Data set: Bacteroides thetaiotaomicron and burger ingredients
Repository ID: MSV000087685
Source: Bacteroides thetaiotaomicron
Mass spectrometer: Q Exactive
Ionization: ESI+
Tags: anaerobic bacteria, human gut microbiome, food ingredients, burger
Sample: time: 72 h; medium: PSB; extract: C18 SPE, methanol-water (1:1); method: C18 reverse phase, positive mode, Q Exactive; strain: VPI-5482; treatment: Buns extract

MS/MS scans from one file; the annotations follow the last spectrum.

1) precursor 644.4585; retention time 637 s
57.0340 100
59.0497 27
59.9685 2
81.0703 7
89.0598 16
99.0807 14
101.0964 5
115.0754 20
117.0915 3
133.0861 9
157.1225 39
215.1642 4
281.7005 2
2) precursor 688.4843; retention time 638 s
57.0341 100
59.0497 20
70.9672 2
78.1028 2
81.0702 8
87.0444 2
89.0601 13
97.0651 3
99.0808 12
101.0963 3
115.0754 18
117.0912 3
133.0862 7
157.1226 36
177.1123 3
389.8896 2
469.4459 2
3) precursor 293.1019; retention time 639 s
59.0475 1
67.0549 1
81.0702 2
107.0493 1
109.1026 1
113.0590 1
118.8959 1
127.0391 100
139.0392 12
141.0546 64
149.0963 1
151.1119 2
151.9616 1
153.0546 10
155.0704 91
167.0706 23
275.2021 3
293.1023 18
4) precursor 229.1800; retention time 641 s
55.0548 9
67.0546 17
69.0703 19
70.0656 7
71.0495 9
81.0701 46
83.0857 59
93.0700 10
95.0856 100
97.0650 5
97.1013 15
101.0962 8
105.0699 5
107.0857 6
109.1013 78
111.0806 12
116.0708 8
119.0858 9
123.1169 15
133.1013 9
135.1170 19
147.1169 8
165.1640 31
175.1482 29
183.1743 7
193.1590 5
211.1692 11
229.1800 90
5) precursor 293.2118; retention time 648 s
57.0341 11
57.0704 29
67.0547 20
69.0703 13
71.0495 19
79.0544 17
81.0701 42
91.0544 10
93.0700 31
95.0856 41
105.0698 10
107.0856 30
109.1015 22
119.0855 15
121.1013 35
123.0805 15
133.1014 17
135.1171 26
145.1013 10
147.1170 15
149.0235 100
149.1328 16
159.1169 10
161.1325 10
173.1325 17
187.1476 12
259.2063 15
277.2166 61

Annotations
1 (644.4585): C31H66NO12+; most likely C31H62O12 as [M+NH4]+. No structure assigned. Likely class: Organooxygen compounds.
Structure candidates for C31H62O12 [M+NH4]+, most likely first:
C=CCOCC(C)OCC(C)OCC(C)OCC(C)OCC(C)OCC(C)OCCOCCOCCOCCOCCO (in silico): 10%
something else: 90%
Peaks:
57.0340 C3H5O+
59.0497 C3H7O+
81.0703 C6H9+
89.0598 C4H9O2+
99.0807 C6H11O+
101.0964 C6H13O+
115.0754 C6H11O2+
133.0861 C6H13O3+
157.1225 C9H17O2+
215.1642 C12H23O3+
2 (688.4843): C33H70NO13+; most likely C33H66O13 as [M+NH4]+. No structure assigned.
Peaks:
57.0341 C3H5O+
59.0497 C3H7O+
81.0702 C6H9+
89.0601 C4H9O2+
99.0808 C6H11O+
115.0754 C6H11O2+
133.0862 C6H13O3+
157.1226 C9H17O2+
3 (293.1019): Ion C15H17O6+; neutral C15H16O6, RDBE 8; structure open.
Peaks:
127.0391 C6H7O3+ (C9H10O3 lost)
139.0392 C7H7O3+ (C8H10O3 lost)
141.0546 C7H9O3+ (C8H8O3 lost)
153.0546 C8H9O3+ (C7H8O3 lost)
155.0704 C8H11O3+ (C7H6O3 lost)
167.0706 C9H11O3+ (C6H6O3 lost)
293.1023 C15H17O6+ (precursor)
4 (229.1800): The ion is C13H25O3+. Likely class: Fatty Acyls.
Peaks:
55.0548 C4H7+ (C9H18O3 lost)
67.0546 C5H7+ (C8H18O3 lost)
69.0703 C5H9+ (C8H16O3 lost)
71.0495 C4H7O+ (C9H18O2 lost)
81.0701 C6H9+ (C7H16O3 lost)
83.0857 C6H11+ (C7H14O3 lost)
93.0700 C7H9+ (C6H16O3 lost)
95.0856 C7H11+ (C6H14O3 lost)
97.0650 C6H9O+ (C7H16O2 lost)
97.1013 C7H13+ (C6H12O3 lost)
101.0962 C6H13O+ (C7H12O2 lost)
105.0699 C8H9+ (C5H16O3 lost)
107.0857 C8H11+ (C5H14O3 lost)
109.1013 C8H13+ (C5H12O3 lost)
111.0806 C7H11O+ (C6H14O2 lost)
119.0858 C9H11+ (C4H14O3 lost)
123.1169 C9H15+ (C4H10O3 lost)
133.1013 C10H13+ (C3H12O3 lost)
135.1170 C10H15+ (C3H10O3 lost)
147.1169 C11H15+ (C2H10O3 lost)
165.1640 C12H21+ (CH2O2 + H2O lost)
175.1482 C13H19+ (3 H2O lost)
183.1743 C12H23O+ (CH2O2 lost)
193.1590 C13H21O+ (2 H2O lost)
211.1692 C13H23O2+ (H2O lost)
229.1800 C13H25O3+ (precursor)
5 (293.2118): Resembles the [M+H-H2O]+ spectrum of FA 18:2;O (m/z 279.2319); the precursor differs by +O -H2. Ion formula C18H29O3+. The scaffold is a hypothesis.
Peaks:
57.0704 C4H9+
67.0547 C5H7+
69.0703 C5H9+
71.0495 C4H7O+
79.0544 C6H7+
81.0701 C6H9+
91.0544 C7H7+
93.0700 C7H9+
95.0856 C7H11+ (C11H18O3 lost)
105.0698 C8H9+ (C10H20O3 lost)
107.0856 C8H11+ (C10H18O3 lost)
109.1015 C8H13+ (C10H16O3 lost)
119.0855 C9H11+ (C9H18O3 lost)
121.1013 C9H13+ (C9H16O3 lost)
123.0805 C8H11O+ (C10H18O2 lost)
133.1014 C10H13+ (C8H16O3 lost)
135.1171 C10H15+ (C8H14O3 lost)
147.1170 C11H15+ (C7H14O3 lost)
149.1328 C11H17+ (C7H12O3 lost)
159.1169 C12H15+ (C6H14O3 lost)
161.1325 C12H17+ (C6H12O3 lost)
173.1325 C13H17+ (C5H12O3 lost)
